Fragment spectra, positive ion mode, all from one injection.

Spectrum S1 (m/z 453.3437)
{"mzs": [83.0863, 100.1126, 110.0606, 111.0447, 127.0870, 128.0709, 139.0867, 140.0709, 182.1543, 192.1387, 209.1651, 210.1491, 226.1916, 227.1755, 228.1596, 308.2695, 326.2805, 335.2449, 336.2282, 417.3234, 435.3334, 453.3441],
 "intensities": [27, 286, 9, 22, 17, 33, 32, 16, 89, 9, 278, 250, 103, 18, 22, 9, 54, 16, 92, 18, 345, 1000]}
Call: The ion is C24H45N4O4+. Retention 3.4 min.
Fragment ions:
  453.3441 precursor
  435.3334 C24H43N4O3+ loss of H2O
  417.3234 C24H41N4O2+ loss of 2 H2O
  336.2282 C18H30N3O3+ loss of C6H15NO
  335.2449 C18H31N4O2+ loss of C6H14O2
  326.2805 C18H36N3O2+ loss of C6H9NO2
  228.1596 C12H22NO3+
  227.1755 C12H23N2O2+
  226.1916 C12H24N3O+
  210.1491 C12H20NO2+
  209.1651 C12H21N2O+
  182.1543 C11H20NO+
  140.0709 C7H10NO2+
  139.0867 C7H11N2O+
  128.0709 C6H10NO2+
  127.0870 C6H11N2O+
  111.0447 C6H7O2+
  100.1126 C6H14N+
  83.0863 C6H11+

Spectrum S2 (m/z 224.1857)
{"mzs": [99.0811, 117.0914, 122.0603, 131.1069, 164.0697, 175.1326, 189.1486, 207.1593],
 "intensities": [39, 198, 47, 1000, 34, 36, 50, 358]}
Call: Likely formula C10H22O4 ([M+NH4]+, ion C10H26NO4+). Retention 3.4 min.
Fragment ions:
  207.1593 C10H23O4+ loss of NH3
  189.1486 C10H21O3+ loss of H2O + NH3
  131.1069 C7H15O2+ loss of C3H11NO2
  117.0914 C6H13O2+ loss of C4H13NO2
Ranked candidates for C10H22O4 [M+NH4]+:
  COCC(C)OCC(C)OCC(C)O: 0.08
  3-[3-(3-methoxypropoxy)propoxy]propan-1-ol, COCCCOCCCOCCCO: 0.07
  1-[1-(2-methoxypropoxy)propan-2-yloxy]propan-2-ol, COC(C)COCC(C)OCC(C)O: 0.07
  1-[2-(2-methoxypropoxy)propoxy]propan-2-ol, COC(C)COC(C)COCC(C)O: 0.03
  not listed: 0.75

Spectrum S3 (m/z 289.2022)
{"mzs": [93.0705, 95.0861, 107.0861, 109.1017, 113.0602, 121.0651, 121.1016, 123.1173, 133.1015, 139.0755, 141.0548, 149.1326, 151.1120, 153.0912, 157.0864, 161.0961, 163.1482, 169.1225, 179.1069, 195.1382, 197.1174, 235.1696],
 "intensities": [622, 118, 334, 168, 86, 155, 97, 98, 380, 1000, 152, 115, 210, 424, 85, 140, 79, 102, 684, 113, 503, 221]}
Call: The ion is C15H29O5+. Retention 3.4 min.
Fragment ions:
  235.1696 C15H23O2+ loss of 3 H2O
  195.1382 C12H19O2+ loss of C3H10O3
  169.1225 C10H17O2+ loss of C5H12O3
  163.1482 C12H19+ loss of C3H10O5
  157.0864 C8H13O3+ loss of C7H16O2
  153.0912 C9H13O2+ loss of C6H16O3
  151.1120 C10H15O+ loss of C5H14O4
  149.1326 C11H17+ loss of C4H12O5
  141.0548 C7H9O3+ loss of C8H20O2
  139.0755 C8H11O2+ loss of C7H18O3
  133.1015 C10H13+ loss of C5H16O5
  123.1173 C9H15+ loss of C6H14O5
  121.1016 C9H13+ loss of C6H16O5
  121.0651 C8H9O+ loss of C7H20O4
  113.0602 C6H9O2+ loss of C9H20O3
  109.1017 C8H13+ loss of C7H16O5
  107.0861 C8H11+ loss of C7H18O5
  95.0861 C7H11+ loss of C8H18O5
  93.0705 C7H9+ loss of C8H20O5

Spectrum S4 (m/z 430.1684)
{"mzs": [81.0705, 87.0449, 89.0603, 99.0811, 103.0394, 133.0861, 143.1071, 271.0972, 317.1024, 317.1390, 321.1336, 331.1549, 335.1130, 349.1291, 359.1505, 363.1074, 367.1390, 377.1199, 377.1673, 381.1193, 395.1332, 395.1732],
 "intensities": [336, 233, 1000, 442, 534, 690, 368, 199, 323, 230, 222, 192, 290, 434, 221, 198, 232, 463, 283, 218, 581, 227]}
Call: Likely formula C19H24O10 ([M+NH4]+, ion C19H28NO10+). Retention 3.4 min.
Fragment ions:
  381.1193 C18H21O9+ loss of CH7NO
  367.1390 C18H23O8+ loss of CH5NO2
  363.1074 C18H19O8+ loss of CH9NO2
  349.1291 C18H21O7+ loss of CH7NO3
  335.1130 C17H19O7+ loss of C2H9NO3
  321.1336 C17H21O6+ loss of C2H7NO4
  317.1390 C18H21O5+ loss of CH7NO5
  317.1024 C17H17O6+ loss of C2H11NO4
  271.0972 C16H15O4+ loss of C3H13NO6
  143.1071 C8H15O2+
  133.0861 C6H13O3+
  103.0394 C4H7O3+
  99.0811 C6H11O+
  89.0603 C4H9O2+
  87.0449 C4H7O2+
  81.0705 C6H9+

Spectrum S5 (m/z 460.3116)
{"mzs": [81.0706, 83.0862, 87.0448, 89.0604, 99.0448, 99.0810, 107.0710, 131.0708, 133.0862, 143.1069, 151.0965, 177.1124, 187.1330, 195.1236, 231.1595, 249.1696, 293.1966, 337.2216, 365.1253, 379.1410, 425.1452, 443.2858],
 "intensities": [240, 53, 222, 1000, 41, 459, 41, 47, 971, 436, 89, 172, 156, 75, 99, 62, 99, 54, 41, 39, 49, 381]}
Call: Likely formula C20H42O10 ([M+NH4]+, ion C20H46NO10+). Retention 3.4 min.
Fragment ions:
  443.2858 C20H43O10+ loss of NH3
  249.1696 C12H25O5+
  231.1595 C12H23O4+
  195.1236 C8H19O5+
  187.1330 C10H19O3+
  177.1124 C8H17O4+
  151.0965 C6H15O4+
  143.1069 C8H15O2+
  133.0862 C6H13O3+
  131.0708 C6H11O3+
  107.0710 C4H11O3+
  99.0810 C6H11O+
  99.0448 C5H7O2+
  89.0604 C4H9O2+
  87.0448 C4H7O2+
  83.0862 C6H11+
  81.0706 C6H9+

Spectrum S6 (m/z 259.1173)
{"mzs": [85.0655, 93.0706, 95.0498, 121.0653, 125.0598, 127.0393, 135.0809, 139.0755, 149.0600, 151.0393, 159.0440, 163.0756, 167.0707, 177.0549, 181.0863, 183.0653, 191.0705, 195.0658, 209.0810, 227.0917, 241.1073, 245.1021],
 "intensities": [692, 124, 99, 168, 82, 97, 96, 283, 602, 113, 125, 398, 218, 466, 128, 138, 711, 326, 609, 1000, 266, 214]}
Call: Likely formula C12H18O6 ([M+H]+, ion C12H19O6+). Retention 3.5 min.
Fragment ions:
  245.1021 C11H17O6+ loss of CH2
  241.1073 C12H17O5+ loss of H2O
  227.0917 C11H15O5+ loss of CH4O
  209.0810 C11H13O4+ loss of CH6O2
  195.0658 C10H11O4+ loss of C2H8O2
  191.0705 C11H11O3+ loss of CH8O3
  183.0653 C9H11O4+ loss of C3H8O2
  181.0863 C10H13O3+ loss of C2H6O3
  177.0549 C10H9O3+ loss of C2H10O3
  167.0707 C9H11O3+ loss of C3H8O3
  163.0756 C10H11O2+ loss of C2H8O4
  159.0440 C10H7O2+ loss of C2H12O4
  149.0600 C9H9O2+ loss of C3H10O4
  139.0755 C8H11O2+ loss of C4H8O4
  135.0809 C9H11O+ loss of C3H8O5
  127.0393 C6H7O3+ loss of C6H12O3
  125.0598 C7H9O2+ loss of C5H10O4
  121.0653 C8H9O+ loss of C4H10O5
  95.0498 C6H7O+ loss of C6H12O5
  93.0706 C7H9+ loss of C5H10O6
  85.0655 C5H9O+ loss of C7H10O5

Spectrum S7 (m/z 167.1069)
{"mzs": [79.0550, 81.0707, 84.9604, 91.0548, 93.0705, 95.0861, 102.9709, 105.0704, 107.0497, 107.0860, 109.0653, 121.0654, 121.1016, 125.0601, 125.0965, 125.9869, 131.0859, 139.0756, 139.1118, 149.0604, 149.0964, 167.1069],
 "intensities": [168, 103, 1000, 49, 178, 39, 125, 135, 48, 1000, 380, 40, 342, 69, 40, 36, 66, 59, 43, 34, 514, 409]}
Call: The ion is C10H15O2+. Retention 3.5 min.
Fragment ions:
  167.1069 precursor
  149.0964 C10H13O+ loss of H2O
  139.1118 C9H15O+ loss of CO
  139.0756 C8H11O2+ loss of C2H4
  131.0859 C10H11+ loss of 2 H2O
  125.0965 C8H13O+ loss of C2H2O
  125.0601 C7H9O2+ loss of C3H6
  121.1016 C9H13+ loss of CH2O2
  121.0654 C8H9O+ loss of C2H6O
  109.0653 C7H9O+ loss of C3H6O
  107.0860 C8H11+ loss of C2H4O2
  107.0497 C7H7O+ loss of C3H8O
  105.0704 C8H9+ loss of C2H6O2
  93.0705 C7H9+ loss of C3H6O2
  91.0548 C7H7+ loss of C3H8O2
  81.0707 C6H9+ loss of C4H6O2
  79.0550 C6H7+ loss of C4H8O2

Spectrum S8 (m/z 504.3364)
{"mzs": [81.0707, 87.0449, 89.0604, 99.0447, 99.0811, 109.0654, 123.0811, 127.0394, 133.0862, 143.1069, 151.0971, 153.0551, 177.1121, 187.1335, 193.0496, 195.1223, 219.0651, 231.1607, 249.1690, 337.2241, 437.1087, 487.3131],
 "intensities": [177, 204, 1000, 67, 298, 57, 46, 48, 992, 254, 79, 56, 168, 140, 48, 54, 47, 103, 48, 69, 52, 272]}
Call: Likely formula C22H46O11 ([M+NH4]+, ion C22H50NO11+). Class: Organooxygen compounds. Retention 3.5 min.
Fragment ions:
  487.3131 C22H47O11+ loss of NH3
  231.1607 C12H23O4+
  219.0651 C12H11O4+
  193.0496 C10H9O4+
  187.1335 C10H19O3+
  177.1121 C8H17O4+
  153.0551 C8H9O3+
  151.0971 C6H15O4+
  143.1069 C8H15O2+
  133.0862 C6H13O3+
  127.0394 C6H7O3+
  123.0811 C8H11O+
  109.0654 C7H9O+
  99.0811 C6H11O+
  99.0447 C5H7O2+
  89.0604 C4H9O2+
  87.0449 C4H7O2+
  81.0707 C6H9+

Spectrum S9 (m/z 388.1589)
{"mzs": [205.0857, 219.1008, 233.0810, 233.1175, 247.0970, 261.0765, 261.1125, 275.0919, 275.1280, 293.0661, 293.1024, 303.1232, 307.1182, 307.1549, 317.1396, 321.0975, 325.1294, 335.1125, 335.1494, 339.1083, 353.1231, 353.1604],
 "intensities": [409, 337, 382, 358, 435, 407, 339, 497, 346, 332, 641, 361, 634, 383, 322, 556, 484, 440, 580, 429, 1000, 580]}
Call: Likely formula C17H22O9 ([M+NH4]+, ion C17H26NO9+). Retention 3.5 min.
Fragment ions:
  353.1231 C17H21O8+ loss of H2O + NH3
  339.1083 C16H19O8+ loss of CH7NO
  335.1125 C17H19O7+ loss of 2 H2O + NH3
  325.1294 C16H21O7+ loss of CH5NO2
  321.0975 C16H17O7+ loss of CH9NO2
  307.1182 C16H19O6+ loss of CH7NO3
  293.1024 C15H17O6+ loss of C2H9NO3
  293.0661 C14H13O7+ loss of C3H13NO2
  275.1280 C16H19O4+ loss of CH7NO5
  275.0919 C15H15O5+ loss of C2H11NO4
  261.1125 C15H17O4+ loss of C2H9NO5
  261.0765 C14H13O5+ loss of C3H13NO4
  247.0970 C14H15O4+ loss of C3H11NO5
  233.1175 C14H17O3+ loss of C3H9NO6
  205.0857 C12H13O3+ loss of C5H13NO6

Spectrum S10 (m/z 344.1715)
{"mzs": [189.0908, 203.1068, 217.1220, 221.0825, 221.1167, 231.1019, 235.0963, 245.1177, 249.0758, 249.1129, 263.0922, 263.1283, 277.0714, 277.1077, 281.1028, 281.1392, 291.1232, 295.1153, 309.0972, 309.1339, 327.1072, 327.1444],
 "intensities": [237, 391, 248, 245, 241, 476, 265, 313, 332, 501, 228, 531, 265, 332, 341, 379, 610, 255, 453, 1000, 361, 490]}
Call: Likely formula C16H22O7 ([M+NH4]+, ion C16H26NO7+). Retention 3.5 min.
Fragment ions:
  327.1444 C16H23O7+ loss of NH3
  309.1339 C16H21O6+ loss of H2O + NH3
  291.1232 C16H19O5+ loss of 2 H2O + NH3
  281.1392 C15H21O5+ loss of CH5NO2
  281.1028 C14H17O6+ loss of C2H9NO
  277.1077 C15H17O5+ loss of CH9NO2
  263.1283 C15H19O4+ loss of CH7NO3
  263.0922 C14H15O5+ loss of C2H11NO2
  249.1129 C14H17O4+ loss of C2H9NO3
  249.0758 C13H13O5+ loss of C3H13NO2
  245.1177 C15H17O3+ loss of CH9NO4
  231.1019 C14H15O3+ loss of C2H11NO4
  203.1068 C13H15O2+ loss of C3H11NO5
  189.0908 C12H13O2+ loss of C4H13NO5

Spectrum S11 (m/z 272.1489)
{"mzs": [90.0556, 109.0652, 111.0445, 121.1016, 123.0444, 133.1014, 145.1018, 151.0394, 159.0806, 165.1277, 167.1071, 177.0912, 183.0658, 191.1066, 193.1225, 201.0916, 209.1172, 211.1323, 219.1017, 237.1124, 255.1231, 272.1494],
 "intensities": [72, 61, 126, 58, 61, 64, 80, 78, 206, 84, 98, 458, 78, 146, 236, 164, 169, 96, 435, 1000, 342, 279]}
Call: The ion is C13H22NO5+. Retention 3.5 min.
Fragment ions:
  272.1494 precursor
  255.1231 C13H19O5+ loss of NH3
  237.1124 C13H17O4+ loss of H2O + NH3
  219.1017 C13H15O3+ loss of 2 H2O + NH3
  209.1172 C12H17O3+ loss of CH5NO2
  201.0916 C13H13O2+ loss of H9NO3
  193.1225 C12H17O2+ loss of CH5NO3
  191.1066 C12H15O2+ loss of CH7NO3
  183.0658 C9H11O4+ loss of C4H11NO
  177.0912 C11H13O2+ loss of C2H9NO3
  167.1071 C10H15O2+ loss of C3H7NO3
  165.1277 C11H17O+ loss of C2H5NO4
  159.0806 C11H11O+ loss of C2H11NO4
  145.1018 C11H13+ loss of C2H9NO5
  133.1014 C10H13+ loss of C3H9NO5
  123.0444 C7H7O2+ loss of C6H15NO3
  121.1016 C9H13+ loss of C4H9NO5
  111.0445 C6H7O2+ loss of C7H15NO3
  109.0652 C7H9O+ loss of C6H13NO4

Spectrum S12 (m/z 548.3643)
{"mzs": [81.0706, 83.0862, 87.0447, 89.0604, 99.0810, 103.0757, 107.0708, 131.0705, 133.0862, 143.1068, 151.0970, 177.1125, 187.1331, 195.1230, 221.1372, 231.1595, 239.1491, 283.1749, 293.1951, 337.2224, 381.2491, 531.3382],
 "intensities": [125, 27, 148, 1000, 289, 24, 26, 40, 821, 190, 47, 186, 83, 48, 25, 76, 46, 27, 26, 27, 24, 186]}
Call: Likely formula C24H50O12 ([M+NH4]+, ion C24H54NO12+). Retention 3.5 min.
Fragment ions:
  531.3382 C24H51O12+ loss of NH3
  239.1491 C10H23O6+
  231.1595 C12H23O4+
  195.1230 C8H19O5+
  187.1331 C10H19O3+
  177.1125 C8H17O4+
  151.0970 C6H15O4+
  143.1068 C8H15O2+
  133.0862 C6H13O3+
  131.0705 C6H11O3+
  99.0810 C6H11O+
  89.0604 C4H9O2+
  87.0447 C4H7O2+
  81.0706 C6H9+

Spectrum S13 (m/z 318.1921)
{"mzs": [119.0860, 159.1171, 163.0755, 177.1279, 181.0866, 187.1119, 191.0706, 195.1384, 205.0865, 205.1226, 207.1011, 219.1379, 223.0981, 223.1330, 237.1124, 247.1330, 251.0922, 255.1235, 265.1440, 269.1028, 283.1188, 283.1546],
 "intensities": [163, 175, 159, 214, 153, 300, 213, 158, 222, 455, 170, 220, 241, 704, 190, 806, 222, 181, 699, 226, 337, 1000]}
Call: Likely formula C15H24O6 ([M+NH4]+, ion C15H28NO6+). Retention 3.6 min.
Fragment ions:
  283.1546 C15H23O5+ loss of H2O + NH3
  265.1440 C15H21O4+ loss of 2 H2O + NH3
  255.1235 C13H19O5+ loss of C2H9NO
  247.1330 C15H19O3+ loss of H9NO3
  237.1124 C13H17O4+ loss of C2H11NO2
  223.1330 C13H19O3+ loss of C2H9NO3
  223.0981 C12H15O4+ loss of C3H13NO2
  219.1379 C14H19O2+ loss of CH9NO4
  205.1226 C13H17O2+ loss of C2H11NO4
  205.0865 C12H13O3+ loss of C3H15NO3
  195.1384 C12H19O2+ loss of C3H9NO4
  187.1119 C13H15O+ loss of C2H13NO5
  177.1279 C12H17O+ loss of C3H11NO5
  163.0755 C10H11O2+ loss of C5H17NO4
  159.1171 C12H15+ loss of C3H13NO6
  119.0860 C9H11+ loss of C6H17NO6

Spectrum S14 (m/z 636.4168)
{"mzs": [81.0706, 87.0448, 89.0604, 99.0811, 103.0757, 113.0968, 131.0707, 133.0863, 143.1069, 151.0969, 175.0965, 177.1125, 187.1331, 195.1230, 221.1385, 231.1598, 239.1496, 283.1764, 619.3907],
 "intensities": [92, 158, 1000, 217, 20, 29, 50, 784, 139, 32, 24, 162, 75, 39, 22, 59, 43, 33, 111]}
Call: Likely formula C28H58O14 ([M+NH4]+, ion C28H62NO14+). Retention 3.6 min.
Fragment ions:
  619.3907 C28H59O14+ loss of NH3
  239.1496 C10H23O6+
  231.1598 C12H23O4+
  187.1331 C10H19O3+
  177.1125 C8H17O4+
  143.1069 C8H15O2+
  133.0863 C6H13O3+
  131.0707 C6H11O3+
  99.0811 C6H11O+
  89.0604 C4H9O2+
  87.0448 C4H7O2+
  81.0706 C6H9+

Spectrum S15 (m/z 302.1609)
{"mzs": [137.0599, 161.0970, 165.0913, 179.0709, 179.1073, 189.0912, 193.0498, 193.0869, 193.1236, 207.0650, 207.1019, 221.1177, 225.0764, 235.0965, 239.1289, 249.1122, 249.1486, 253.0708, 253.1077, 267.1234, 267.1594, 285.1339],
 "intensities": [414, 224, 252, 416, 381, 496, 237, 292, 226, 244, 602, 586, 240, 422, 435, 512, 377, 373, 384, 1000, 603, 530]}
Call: Likely formula C14H20O6 ([M+NH4]+, ion C14H24NO6+). Retention 3.6 min.
Fragment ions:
  285.1339 C14H21O6+ loss of NH3
  267.1234 C14H19O5+ loss of H2O + NH3
  253.1077 C13H17O5+ loss of CH7NO
  249.1122 C14H17O4+ loss of 2 H2O + NH3
  239.1289 C13H19O4+ loss of CH5NO2
  235.0965 C13H15O4+ loss of CH9NO2
  225.0764 C11H13O5+ loss of C3H11NO
  221.1177 C13H17O3+ loss of CH7NO3
  207.1019 C12H15O3+ loss of C2H9NO3
  207.0650 C11H11O4+ loss of C3H13NO2
  193.1236 C12H17O2+ loss of C2H7NO4
  193.0869 C11H13O3+ loss of C3H11NO3
  189.0912 C12H13O2+ loss of C2H11NO4
  179.1073 C11H15O2+ loss of C3H9NO4
  165.0913 C10H13O2+ loss of C4H11NO4
  161.0970 C11H13O+ loss of C3H11NO5
  137.0599 C8H9O2+ loss of C6H15NO4

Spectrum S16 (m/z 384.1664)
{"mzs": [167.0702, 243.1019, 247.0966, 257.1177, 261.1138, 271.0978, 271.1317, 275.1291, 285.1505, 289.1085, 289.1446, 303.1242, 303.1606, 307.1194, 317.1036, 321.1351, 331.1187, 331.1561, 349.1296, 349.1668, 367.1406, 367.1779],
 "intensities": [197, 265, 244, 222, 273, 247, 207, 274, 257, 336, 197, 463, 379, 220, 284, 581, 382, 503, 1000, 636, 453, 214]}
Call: Likely formula C18H22O8 ([M+NH4]+, ion C18H26NO8+). Retention 3.6 min.
Fragment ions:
  367.1406 C18H23O8+ loss of NH3
  349.1296 C18H21O7+ loss of H2O + NH3
  331.1187 C18H19O6+ loss of 2 H2O + NH3
  321.1351 C17H21O6+ loss of CH5NO2
  317.1036 C17H17O6+ loss of CH9NO2
  307.1194 C16H19O6+ loss of C2H7NO2
  303.1242 C17H19O5+ loss of CH7NO3
  289.1446 C17H21O4+ loss of CH5NO4
  289.1085 C16H17O5+ loss of C2H9NO3
  275.1291 C16H19O4+ loss of C2H7NO4
  271.0978 C16H15O4+ loss of C2H11NO4
  261.1138 C15H17O4+ loss of C3H9NO4
  257.1177 C16H17O3+ loss of C2H9NO5
  247.0966 C14H15O4+ loss of C4H11NO4
  243.1019 C15H15O3+ loss of C3H11NO5
  167.0702 C9H11O3+

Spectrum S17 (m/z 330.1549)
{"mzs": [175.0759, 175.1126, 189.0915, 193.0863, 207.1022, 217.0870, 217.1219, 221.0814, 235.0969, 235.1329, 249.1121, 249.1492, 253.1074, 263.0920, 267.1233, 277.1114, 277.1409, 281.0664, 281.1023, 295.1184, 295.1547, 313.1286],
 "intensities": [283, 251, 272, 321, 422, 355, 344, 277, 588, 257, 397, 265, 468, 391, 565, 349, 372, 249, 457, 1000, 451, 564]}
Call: Likely formula C15H20O7 ([M+NH4]+, ion C15H24NO7+). Retention 3.7 min.
Fragment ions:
  313.1286 C15H21O7+ loss of NH3
  295.1184 C15H19O6+ loss of H2O + NH3
  281.1023 C14H17O6+ loss of CH7NO
  267.1233 C14H19O5+ loss of CH5NO2
  263.0920 C14H15O5+ loss of CH9NO2
  253.1074 C13H17O5+ loss of C2H7NO2
  249.1121 C14H17O4+ loss of CH7NO3
  235.1329 C14H19O3+ loss of CH5NO4
  235.0969 C13H15O4+ loss of C2H9NO3
  221.0814 C12H13O4+ loss of C3H11NO3
  217.0870 C13H13O3+ loss of C2H11NO4
  207.1022 C12H15O3+ loss of C3H9NO4
  193.0863 C11H13O3+ loss of C4H11NO4
  189.0915 C12H13O2+ loss of C3H11NO5
  175.1126 C12H15O+ loss of C3H9NO6
  175.0759 C11H11O2+ loss of C4H13NO5

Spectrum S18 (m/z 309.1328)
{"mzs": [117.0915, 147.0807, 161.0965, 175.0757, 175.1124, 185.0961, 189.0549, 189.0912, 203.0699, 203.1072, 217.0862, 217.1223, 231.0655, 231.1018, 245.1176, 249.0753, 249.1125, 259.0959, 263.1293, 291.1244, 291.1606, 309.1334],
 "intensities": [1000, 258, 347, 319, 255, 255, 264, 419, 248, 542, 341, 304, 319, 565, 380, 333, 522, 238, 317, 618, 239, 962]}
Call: The ion is C16H21O6+. Retention 3.7 min.
Fragment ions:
  309.1334 precursor
  291.1244 C16H19O5+ loss of H2O
  263.1293 C15H19O4+ loss of CH2O2
  249.1125 C14H17O4+ loss of C2H4O2
  245.1176 C15H17O3+ loss of CH2O2 + H2O
  231.1018 C14H15O3+ loss of C2H6O3
  231.0655 C13H11O4+ loss of C3H10O2
  217.1223 C14H17O2+ loss of C2H4O4
  217.0862 C13H13O3+ loss of C3H8O3
  203.1072 C13H15O2+ loss of C3H6O4
  189.0912 C12H13O2+ loss of C4H8O4
  189.0549 C11H9O3+ loss of C5H12O3
  185.0961 C13H13O+ loss of C3H8O5
  175.1124 C12H15O+ loss of C4H6O5
  175.0757 C11H11O2+ loss of C5H10O4
  161.0965 C11H13O+ loss of C5H8O5
  147.0807 C10H11O+ loss of C6H10O5
  117.0915 C6H13O2+ loss of C10H8O4

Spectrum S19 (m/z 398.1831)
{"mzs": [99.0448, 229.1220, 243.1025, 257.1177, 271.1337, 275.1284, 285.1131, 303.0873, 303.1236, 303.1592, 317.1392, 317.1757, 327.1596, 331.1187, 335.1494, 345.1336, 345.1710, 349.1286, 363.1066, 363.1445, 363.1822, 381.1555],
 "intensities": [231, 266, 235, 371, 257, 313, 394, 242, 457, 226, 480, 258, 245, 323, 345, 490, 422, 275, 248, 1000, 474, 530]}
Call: Likely formula C19H24O8 ([M+NH4]+, ion C19H28NO8+). Retention 3.7 min.
Fragment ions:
  381.1555 C19H25O8+ loss of NH3
  363.1445 C19H23O7+ loss of H2O + NH3
  349.1286 C18H21O7+ loss of CH7NO
  345.1336 C19H21O6+ loss of 2 H2O + NH3
  335.1494 C18H23O6+ loss of CH5NO2
  331.1187 C18H19O6+ loss of CH9NO2
  317.1392 C18H21O5+ loss of CH7NO3
  303.1592 C18H23O4+ loss of CH5NO4
  303.1236 C17H19O5+ loss of C2H9NO3
  303.0873 C16H15O6+ loss of C3H13NO2
  285.1131 C17H17O4+ loss of C2H11NO4
  275.1284 C16H19O4+ loss of C3H9NO4
  271.1337 C17H19O3+ loss of C2H9NO5
  257.1177 C16H17O3+ loss of C3H11NO5
  99.0448 C5H7O2+

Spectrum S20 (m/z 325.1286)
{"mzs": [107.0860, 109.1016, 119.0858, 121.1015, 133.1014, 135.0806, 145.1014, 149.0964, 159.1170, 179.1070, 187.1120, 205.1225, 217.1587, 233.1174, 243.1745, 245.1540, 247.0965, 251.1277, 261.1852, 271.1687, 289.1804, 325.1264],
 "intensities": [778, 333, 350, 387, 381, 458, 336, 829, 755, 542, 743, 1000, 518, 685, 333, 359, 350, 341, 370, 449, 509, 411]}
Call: The ion is C16H21O7+. Retention 3.7 min.
Fragment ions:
  325.1264 precursor
  251.1277 C14H19O4+ loss of C2H2O3
  247.0965 C14H15O4+ loss of C2H6O3
  233.1174 C14H17O3+ loss of C2H4O4
  205.1225 C13H17O2+ loss of C3H4O5
  187.1120 C13H15O+ loss of C3H6O6
  179.1070 C11H15O2+ loss of C5H6O5
  159.1170 C12H15+ loss of C4H6O7
  149.0964 C10H13O+ loss of C6H8O6
  145.1014 C11H13+ loss of C5H8O7
  135.0806 C9H11O+ loss of C7H10O6
  133.1014 C10H13+ loss of C6H8O7
  121.1015 C9H13+
  119.0858 C9H11+
  109.1016 C8H13+
  107.0860 C8H11+

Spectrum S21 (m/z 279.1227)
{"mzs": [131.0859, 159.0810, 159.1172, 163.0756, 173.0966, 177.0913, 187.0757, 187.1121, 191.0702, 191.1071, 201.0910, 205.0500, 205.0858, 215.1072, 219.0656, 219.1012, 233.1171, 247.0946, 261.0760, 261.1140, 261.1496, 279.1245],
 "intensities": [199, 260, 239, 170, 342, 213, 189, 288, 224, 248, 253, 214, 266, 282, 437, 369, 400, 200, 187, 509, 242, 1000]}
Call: The ion is C15H19O5+. Retention 3.7 min.
Fragment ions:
  279.1245 precursor
  261.1140 C15H17O4+ loss of H2O
  233.1171 C14H17O3+ loss of CH2O2
  219.0656 C12H11O4+ loss of C3H8O
  215.1072 C14H15O2+ loss of CH2O2 + H2O
  205.0858 C12H13O3+ loss of C3H6O2
  205.0500 C11H9O4+ loss of C4H10O
  201.0910 C13H13O2+ loss of C2H6O3
  191.1071 C12H15O2+ loss of C3H4O3
  191.0702 C11H11O3+ loss of C4H8O2
  187.1121 C13H15O+ loss of C2H4O4
  187.0757 C12H11O2+ loss of C3H8O3
  177.0913 C11H13O2+ loss of C4H6O3
  173.0966 C12H13O+ loss of C3H6O4
  163.0756 C10H11O2+ loss of C5H8O3
  159.1172 C12H15+ loss of C3H4O5
  159.0810 C11H11O+ loss of C4H8O4
  131.0859 C10H11+ loss of C5H8O5

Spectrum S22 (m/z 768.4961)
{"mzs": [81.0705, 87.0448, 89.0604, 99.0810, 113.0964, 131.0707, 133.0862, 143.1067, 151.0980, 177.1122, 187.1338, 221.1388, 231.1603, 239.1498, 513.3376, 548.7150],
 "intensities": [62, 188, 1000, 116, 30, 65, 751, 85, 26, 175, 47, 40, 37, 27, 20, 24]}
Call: Likely formula C34H70O17 ([M+NH4]+, ion C34H74NO17+). Retention 3.7 min.
Fragment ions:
  187.1338 C10H19O3+
  177.1122 C8H17O4+
  143.1067 C8H15O2+
  133.0862 C6H13O3+
  131.0707 C6H11O3+
  99.0810 C6H11O+
  89.0604 C4H9O2+
  87.0448 C4H7O2+
  81.0705 C6H9+
Ranked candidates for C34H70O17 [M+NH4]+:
  CCC(CO)(COCCOCCOCCOCCOCCOCCOCCO)COCCOCCOCCOCCOCCOCCOCCO (in silico): 0.07
  CCC(COCCOCCOCCOCCO)(COCCOCCOCCOCCOCCO)COCCOCCOCCOCCOCCO (in silico): 0.04
  not listed: 0.89

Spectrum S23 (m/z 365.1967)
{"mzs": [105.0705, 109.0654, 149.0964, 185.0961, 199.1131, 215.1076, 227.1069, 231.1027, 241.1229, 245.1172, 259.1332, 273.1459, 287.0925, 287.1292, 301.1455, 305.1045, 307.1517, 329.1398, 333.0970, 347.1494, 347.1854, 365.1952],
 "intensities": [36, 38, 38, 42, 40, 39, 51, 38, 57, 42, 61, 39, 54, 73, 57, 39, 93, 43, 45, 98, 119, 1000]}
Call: The ion is C20H29O6+. Retention 3.7 min.
Fragment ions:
  365.1952 precursor
  347.1854 C20H27O5+ loss of H2O
  301.1455 C18H21O4+ loss of C2H8O2
  287.1292 C17H19O4+ loss of C3H10O2
  259.1332 C16H19O3+ loss of C4H10O3
  245.1172 C15H17O3+ loss of C5H12O3
  231.1027 C14H15O3+ loss of C6H14O3
  215.1076 C14H15O2+ loss of C6H14O4
  199.1131 C14H15O+ loss of C6H14O5
  185.0961 C13H13O+ loss of C7H16O5
  149.0964 C10H13O+
  109.0654 C7H9O+
  105.0705 C8H9+

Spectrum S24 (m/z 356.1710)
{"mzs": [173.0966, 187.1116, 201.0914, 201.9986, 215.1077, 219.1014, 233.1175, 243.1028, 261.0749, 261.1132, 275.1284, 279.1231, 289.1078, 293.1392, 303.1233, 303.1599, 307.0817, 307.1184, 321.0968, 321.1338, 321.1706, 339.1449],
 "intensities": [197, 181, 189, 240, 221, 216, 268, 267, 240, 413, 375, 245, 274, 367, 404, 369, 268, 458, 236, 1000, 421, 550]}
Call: The ion is C17H26NO7+. Retention 3.8 min.
Fragment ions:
  339.1449 C17H23O7+ loss of NH3
  321.1338 C17H21O6+ loss of H2O + NH3
  307.1184 C16H19O6+ loss of CH7NO
  303.1233 C17H19O5+ loss of 2 H2O + NH3
  293.1392 C16H21O5+ loss of CH5NO2
  289.1078 C16H17O5+ loss of CH9NO2
  279.1231 C15H19O5+ loss of C2H7NO2
  275.1284 C16H19O4+ loss of CH7NO3
  261.1132 C15H17O4+ loss of C2H9NO3
  243.1028 C15H15O3+ loss of C2H11NO4
  233.1175 C14H17O3+ loss of C3H9NO4
  219.1014 C13H15O3+ loss of C4H11NO4
  215.1077 C14H15O2+ loss of C3H11NO5
  201.9986 C6H4NO7+ loss of C11H22
  187.1116 C13H15O+ loss of C4H11NO6
  173.0966 C12H13O+ loss of C5H13NO6

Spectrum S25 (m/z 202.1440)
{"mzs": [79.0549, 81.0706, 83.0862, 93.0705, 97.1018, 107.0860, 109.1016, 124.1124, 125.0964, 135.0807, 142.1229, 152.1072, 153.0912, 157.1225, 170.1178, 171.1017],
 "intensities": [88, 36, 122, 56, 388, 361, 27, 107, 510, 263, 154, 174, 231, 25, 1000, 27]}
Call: The ion is C10H20NO3+. Retention 3.8 min.
Fragment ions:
  170.1178 C9H16NO2+ loss of CH4O
  153.0912 C9H13O2+ loss of CH7NO
  152.1072 C9H14NO+ loss of CH6O2
  142.1229 C8H16NO+ loss of C2H4O2
  135.0807 C9H11O+ loss of CH9NO2
  125.0964 C8H13O+ loss of C2H7NO2
  124.1124 C8H14N+ loss of C2H6O3
  107.0860 C8H11+ loss of C2H9NO3
  97.1018 C7H13+ loss of C3H7NO3
  93.0705 C7H9+ loss of C3H11NO3
  83.0862 C6H11+ loss of C4H9NO3
  79.0549 C6H7+ loss of C4H13NO3

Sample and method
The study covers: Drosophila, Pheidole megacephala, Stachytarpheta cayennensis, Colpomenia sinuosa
Mass spectrometer: Q Exactive
Method: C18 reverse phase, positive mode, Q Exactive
Material: seawater dissolved organic matter
Extract: methanol (100%)
Latitude and longitude as deposited: 21.62 N, 158.01 W
Project: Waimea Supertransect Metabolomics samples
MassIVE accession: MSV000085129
